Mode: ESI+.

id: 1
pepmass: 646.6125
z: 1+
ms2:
  262.2530: 31  # C18H32N+
  264.2679: 9  # C18H34N+
  280.2634: 5  # C18H34NO+
  610.5914: 12  # C42H76NO+ loss of 2 H2O
  628.6033: 100  # C42H78NO2+ loss of H2O
  646.6141: 31  # precursor
Annotation: Ion formula C42H80NO3+; adduct and structure open. Confidence 0.99. Elutes at 8.1 min.

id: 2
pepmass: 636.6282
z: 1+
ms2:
  250.2535: 5  # C17H32N+
  264.2688: 20  # C18H34N+
  337.2683: 4
  339.2914: 5  # C21H39O3+
  588.5989: 4
  600.5953: 14
  618.6152: 100  # C41H80NO2+ loss of H2O
  619.5267: 4
  636.6354: 45  # precursor
Annotation: Ion C41H82NO3+, likely [M+H]+ of C41H81NO3; structure open. Confidence 0.95. Elutes at 8.1 min.

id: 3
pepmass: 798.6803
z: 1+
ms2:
  250.2520: 6  # C17H32N+
  264.2678: 14  # C18H34N+
  391.2856: 6  # C24H39O4+
  600.6052: 13  # C41H78NO+
  618.6181: 43  # C41H80NO2+
  636.6306: 6  # C41H82NO3+
  780.6694: 100  # C47H90NO7+ loss of H2O
  798.6788: 56  # precursor
Annotation: Ion C47H92NO8+, likely [M+H]+ of C47H91NO8; structure open. Confidence 1.00. Elutes at 8.1 min.

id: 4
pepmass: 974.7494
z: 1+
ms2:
  264.2708: 10
  614.6151: 10
  616.6353: 3
  632.6317: 38  # C42H82NO2+
  794.6739: 5  # C44H92NO10+
  815.7053: 7  # C51H93NO6+•
  837.6824: 14  # C50H93O9+
  838.6641: 5  # C45H92NO12+
  874.6261: 4  # C47H88NO13+
  914.6122: 6
  914.6655: 44  # C51H94O13+•
  916.6511: 2
  956.6819: 5
  956.7375: 64  # C54H102NO12+ loss of H2O
  974.7470: 100  # precursor
Annotation: Ion C54H104NO13+, likely [M+H]+ of C54H103NO13; structure open. Class: Sphingolipids. Confidence 0.95. Elutes at 8.1 min.

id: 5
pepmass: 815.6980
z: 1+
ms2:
  124.9996: 2  # C2H6O4P+
  184.0725: 32  # C5H15NO4P+
  797.6899: 8  # C47H94N2O5P+ loss of H2O
  813.0954: 4
  815.6980: 100  # precursor
Annotation: SM 42:1;O2, C47H95N2O6P, [M+H]+; sphingomyelin by its class-specific fragments. Elutes at 8.2 min.

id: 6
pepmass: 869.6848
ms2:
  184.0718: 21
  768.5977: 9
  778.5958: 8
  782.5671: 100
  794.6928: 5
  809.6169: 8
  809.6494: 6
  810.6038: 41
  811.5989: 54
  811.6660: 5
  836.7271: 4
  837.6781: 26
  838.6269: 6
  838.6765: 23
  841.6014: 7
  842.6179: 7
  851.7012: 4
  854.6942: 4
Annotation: Unknown. Elutes at 8.3 min.

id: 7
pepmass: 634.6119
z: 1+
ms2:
  250.2523: 4  # C17H32N+
  262.2531: 38  # C18H32N+
  280.2644: 5  # C18H34NO+
  598.5899: 10  # C41H76NO+ loss of 2 H2O
  616.6013: 100  # C41H78NO2+ loss of H2O
  634.6128: 35  # precursor
Annotation: Ion formula C41H80NO3+; adduct and structure open. Confidence 1.00. Elutes at 8.3 min.

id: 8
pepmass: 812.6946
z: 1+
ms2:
  184.0727: 8
  264.2676: 17  # C18H34N+
  614.6235: 12  # C42H80NO+
  632.6334: 41  # C42H82NO2+
  650.6449: 6
  671.6322: 3
  794.6862: 100  # C48H92NO7+ loss of H2O
  812.6878: 59
Annotation: [M+H]+ of C48H93NO8. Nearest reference: HexCer 18:1;O2/24:0; the fit is partial. Elutes at 8.4 min.

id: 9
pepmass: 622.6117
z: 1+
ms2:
  250.2525: 3
  252.2679: 8  # C17H34N+
  264.2678: 52  # C18H34N+
  282.2785: 12  # C18H36NO+
  574.5908: 6  # C39H76NO+ loss of CH4O2
  586.5907: 20  # C40H76NO+ loss of 2 H2O
  604.5995: 100  # C40H78NO2+ loss of H2O
  622.6108: 26  # precursor
Annotation: Head-group and chain ions give ceramide: Cer 18:1;O2/22:0, C40H79NO3, [M+H]+. Elutes at 8.4 min.

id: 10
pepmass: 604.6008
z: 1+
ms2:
  224.2378: 2  # C15H30N+
  236.2372: 16  # C16H30N+
  250.2533: 4  # C17H32N+
  252.2680: 2  # C17H34N+
  254.2476: 3  # C16H32NO+
  264.2691: 21  # C18H34N+
  268.2599: 1
  282.2796: 3  # C18H36NO+
  368.3900: 1
  574.5908: 2  # C39H76NO+ loss of CH2O
  586.5880: 10
  604.6021: 100  # precursor
Annotation: Ion formula C40H78NO2+; adduct and structure open. Confidence 0.99. Elutes at 8.4 min.

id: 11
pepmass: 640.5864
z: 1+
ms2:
  339.2889: 17  # C21H39O3+
  341.3047: 22  # C21H41O3+
  605.5488: 100  # C39H73O4+ loss of H2O + NH3
  623.5607: 4  # C39H75O5+ loss of NH3
  640.5862: 35  # precursor
Annotation: DG 18:0_18:1, C39H74O5, [M+NH4]+; diacylglycerol by its class-specific fragments. Elutes at 8.4 min.

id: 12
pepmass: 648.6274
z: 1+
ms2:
  252.2677: 4
  264.2682: 38  # C18H34N+
  282.2791: 6  # C18H36NO+
  600.6047: 3
  612.6057: 12  # C42H78NO+ loss of 2 H2O
  630.6167: 100  # C42H80NO2+ loss of H2O
  648.6278: 32  # precursor
Annotation: Fragments are those of a ceramide. Mass fits Cer 18:1;O2/24:1, C42H81NO3, as [M+H]+. Elutes at 8.5 min.

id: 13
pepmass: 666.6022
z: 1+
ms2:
  278.2828: 6  # C19H36N+
  339.2897: 23  # C21H39O3+
  341.3084: 4
  365.3126: 4
  367.3176: 26
  369.3484: 11
  370.3553: 4
  621.3218: 3
  630.5971: 4
  631.5631: 100  # C41H75O4+ loss of H2O + NH3
  648.6300: 38
  649.5714: 10
  649.6523: 4
Annotation: Head-group and chain ions give diacylglycerol: DG 18:1_20:1, C41H76O5, [M+NH4]+. Elutes at 8.5 min.

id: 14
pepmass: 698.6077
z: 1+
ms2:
  161.1324: 3
  295.2271: 8  # C18H31O3+
  369.3525: 100  # C27H45+
  663.5662: 13
  698.6085: 87  # precursor
Annotation: Ion C45H80NO4+, likely [M+NH4]+ of C45H76O4; structure open. Confidence 0.99. Elutes at 8.5 min.

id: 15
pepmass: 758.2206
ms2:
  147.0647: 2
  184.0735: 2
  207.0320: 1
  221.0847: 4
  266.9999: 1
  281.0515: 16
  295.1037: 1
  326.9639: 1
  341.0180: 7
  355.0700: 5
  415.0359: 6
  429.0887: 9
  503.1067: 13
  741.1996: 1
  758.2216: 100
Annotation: No annotation. Elutes at 8.5 min.

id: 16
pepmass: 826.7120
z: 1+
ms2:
  264.2672: 14  # C18H34N+
  436.3396: 6
  628.6365: 10  # C43H82NO+
  646.6483: 37  # C43H84NO2+
  664.6551: 5
  767.5972: 5
  808.6993: 100  # C49H94NO7+ loss of H2O
Annotation: Ion C49H96NO8+, likely [M+H]+ of C49H95NO8; structure open. Confidence 0.99. Elutes at 8.6 min.

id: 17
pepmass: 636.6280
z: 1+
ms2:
  264.2684: 17  # C18H34N+
  278.2838: 26  # C19H36N+
  296.2938: 4
  600.6035: 11
  618.6166: 100  # C41H80NO2+ loss of H2O
  636.6281: 33  # precursor
Annotation: Ion C41H82NO3+, likely [M+H]+ of C41H81NO3; structure open. Confidence 0.99. Elutes at 8.6 min.

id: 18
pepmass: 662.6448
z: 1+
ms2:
  266.2834: 3
  278.2843: 36  # C19H36N+
  296.2949: 5  # C19H38NO+
  626.6191: 11
  644.6323: 100  # C43H82NO2+ loss of H2O
  662.6423: 33  # precursor
Annotation: Ion formula C43H84NO3+; adduct and structure open. Class: Sphingolipids. Confidence 1.00. Elutes at 8.6 min.

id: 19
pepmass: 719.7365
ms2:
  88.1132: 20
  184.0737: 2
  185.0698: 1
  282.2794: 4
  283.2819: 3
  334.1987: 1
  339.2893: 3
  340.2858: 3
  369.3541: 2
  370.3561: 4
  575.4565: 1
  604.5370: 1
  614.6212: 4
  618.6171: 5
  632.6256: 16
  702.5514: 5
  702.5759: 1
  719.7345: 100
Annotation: Unassigned. Elutes at 8.6 min.

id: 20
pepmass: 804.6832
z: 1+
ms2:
  100.1120: 1
  184.0733: 13  # C5H15NO4P+
  413.2659: 17  # C19H42O7P+
  414.2689: 16
  621.4904: 2
  688.6224: 1
  744.4742: 1
  744.5775: 2
  744.6196: 1
  745.4739: 3
  787.6349: 1
  802.1027: 1
  804.6836: 100  # precursor
Annotation: Lipid: PC O-38:0 (C46H94NO7P, [M+H]+). Elutes at 8.6 min.

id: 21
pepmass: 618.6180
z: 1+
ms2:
  250.2523: 10  # C17H32N+
  252.2670: 3
  264.2683: 35  # C18H34N+
  268.2637: 1
  282.2787: 6  # C18H36NO+
  354.3751: 1
  588.6070: 3  # C40H78NO+ loss of CH2O
  600.6043: 11
  618.6181: 100  # precursor
Annotation: Ion formula C41H80NO2+; adduct and structure open. Confidence 1.00. Elutes at 8.6 min.

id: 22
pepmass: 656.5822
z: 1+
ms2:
  183.1752: 2  # C12H23O+
  309.0470: 2
  383.3155: 18  # C23H43O4+
  411.3463: 22  # C25H47O4+
  439.3777: 53  # C27H51O4+
  467.4080: 20  # C29H55O4+
  495.4414: 19  # C31H59O4+
  591.3737: 5
  621.4201: 3
  656.5836: 100  # precursor
Annotation: Lipid: TG 36:0 (C39H74O6, [M+NH4]+). Elutes at 8.7 min.

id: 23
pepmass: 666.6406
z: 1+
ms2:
  252.2678: 4  # C17H34N+
  264.2678: 19  # C18H34N+
  339.2831: 4
  367.3141: 4
  369.3481: 4
  618.6165: 9  # C41H80NO2+ loss of CH4O2
  630.6138: 25
  631.5547: 12
  631.6252: 3
  648.6265: 100  # C42H82NO3+ loss of H2O
  666.6423: 45  # precursor
Annotation: [M+H]+ of Cer 42:1;O3, C42H83NO4. Confidence 0.98. Elutes at 8.7 min.

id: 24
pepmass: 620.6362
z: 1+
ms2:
  266.2833: 16  # C18H36N+
  284.2943: 3  # C18H38NO+
  354.3723: 6  # C23H48NO+
  602.6213: 22  # C41H80NO+ loss of H2O
  620.6323: 100  # precursor
Annotation: Ion formula C41H82NO2+; adduct and structure open. Confidence 1.00. Elutes at 8.8 min.
Ranked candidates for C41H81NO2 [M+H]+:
  CCCCCCCCCCCCCC=CC(O)C(C)NC(=O)CCCCCCCCCCCCCCCCCCCCCC (in silico) (21%)
  none of these (79%)

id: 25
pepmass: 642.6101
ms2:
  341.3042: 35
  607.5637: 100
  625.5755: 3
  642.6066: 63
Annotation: Not annotated. Elutes at 8.8 min.

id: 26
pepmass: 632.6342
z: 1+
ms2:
  252.2683: 6  # C17H34N+
  264.2685: 46  # C18H34N+
  282.2795: 10  # C18H36NO+
  368.3889: 2  # C24H50NO+
  602.6190: 4
  614.6221: 15  # C42H80NO+ loss of H2O
  632.6307: 100  # precursor
Annotation: Ion formula C42H82NO2+; adduct and structure open. Class: Sphingolipids. Confidence 1.00. Elutes at 8.9 min.

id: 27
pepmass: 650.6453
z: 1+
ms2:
  252.2683: 10  # C17H34N+
  264.2675: 45  # C18H34N+
  282.2787: 16  # C18H36NO+
  368.3880: 4  # C24H50NO+
  602.6215: 8  # C41H80NO+ loss of CH4O2
  614.6211: 29  # C42H80NO+ loss of 2 H2O
  632.6299: 100
  650.6404: 26  # precursor
Annotation: Cer 18:1;O2/24:0, C42H83NO3, [M+H]+; ceramide by its class-specific fragments. Elutes at 8.9 min.

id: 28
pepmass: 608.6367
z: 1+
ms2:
  88.1128: 1  # C5H14N+
  239.1553: 1
  240.2681: 2  # C16H34N+
  268.2993: 15  # C18H38N+
  286.3103: 3  # C18H40NO+
  340.3561: 6  # C22H46NO+
  590.6213: 24  # C40H80NO+ loss of H2O
  591.3491: 1
  591.5956: 3
  591.6199: 2
  608.6323: 100  # precursor
Annotation: Ion C40H82NO2+, likely [M+H]+ of C40H81NO2; structure open. Class: Fatty Acyls. Confidence 0.98. Elutes at 8.9 min.
Ranked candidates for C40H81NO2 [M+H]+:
  N-[(2S,3R)-3-hydroxyoctadecan-2-yl]docosanamide, CCCCCCCCCCCCCCCCCCCCCC(=O)NC(C)C(O)CCCCCCCCCCCCCCC (30%)
  CCCCCCCCCCCCCCCCCCCCCC(=O)NC(CO)CCCCCCCCCCCCCCCC (in silico) (5%)
  none of these (65%)

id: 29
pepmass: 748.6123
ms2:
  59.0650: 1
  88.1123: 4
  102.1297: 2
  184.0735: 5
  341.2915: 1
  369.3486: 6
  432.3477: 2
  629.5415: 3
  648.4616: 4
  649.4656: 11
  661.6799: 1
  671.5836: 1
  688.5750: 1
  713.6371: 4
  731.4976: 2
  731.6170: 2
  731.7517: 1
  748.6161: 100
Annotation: Unknown. Elutes at 8.9 min.

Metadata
Source: Homo sapiens
Material: plasma
Method: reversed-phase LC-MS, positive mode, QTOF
Treatment: rest
Clinical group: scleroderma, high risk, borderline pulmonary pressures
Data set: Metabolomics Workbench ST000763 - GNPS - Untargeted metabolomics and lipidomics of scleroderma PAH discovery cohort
